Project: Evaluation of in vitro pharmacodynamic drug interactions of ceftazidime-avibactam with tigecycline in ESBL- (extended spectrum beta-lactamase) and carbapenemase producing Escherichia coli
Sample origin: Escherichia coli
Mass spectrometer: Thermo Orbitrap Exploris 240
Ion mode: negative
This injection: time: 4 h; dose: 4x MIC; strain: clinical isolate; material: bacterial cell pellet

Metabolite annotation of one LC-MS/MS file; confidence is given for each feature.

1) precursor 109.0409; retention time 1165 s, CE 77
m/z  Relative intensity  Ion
41.9987  14  CNO-
49.0193  13
67.0303  100  C3H3N2-
70.0063  13
82.0299  19  C4H4NO-
95.0654  14
104.9966  13
109.0410  68  C5H5N2O- (precursor)
Interpretation: Composition C5H5N2O-; not identified further. Confidence 1.00.

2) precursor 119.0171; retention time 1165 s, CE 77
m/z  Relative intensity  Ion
52.0542  3
59.9675  12
60.9754  14  CHOS-
76.9702  76  CHO2S-
94.9808  7
101.0070  9  C4H5OS-
119.0171  100  C4H7O2S- (precursor)
Interpretation: Tentative composition C4H7O2S-. Confidence 0.51.

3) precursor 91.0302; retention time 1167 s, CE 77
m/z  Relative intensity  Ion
50.0038  54  C3N-
76.0078  13
78.0732  14
91.0304  100  C5H3N2- (precursor)
Interpretation: Composition C5H3N2-; not identified further. Confidence 0.92.

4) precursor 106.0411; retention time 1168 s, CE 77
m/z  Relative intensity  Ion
41.0146  55
41.0447  1
43.0233  1
59.9420  1
64.0195  10  C4H2N-
65.0146  10  C3HN2-
106.0413  100  C5H4N3- (precursor)
Interpretation: Likely formula C5H5N3 ([M-H]-, ion C5H4N3-). Confidence 0.90.
Chance of each structure for C5H5N3 [M-H]-: 0.10 5-ethynyl-1H-imidazol-2-amine, C#Cc1cnc(N)[nH]1; 0.04 CC(CC#N)=NC#N (in silico); 0.86 none of these

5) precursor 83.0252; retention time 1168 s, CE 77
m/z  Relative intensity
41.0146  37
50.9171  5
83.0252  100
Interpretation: Likely formula C3H4N2O ([M-H]-, ion C3H3N2O-). Confidence 0.97.
Chance of each structure for C3H4N2O [M-H]-: 0.20 N-cyanoacetamide, CC(=O)NC#N; 0.80 none of these
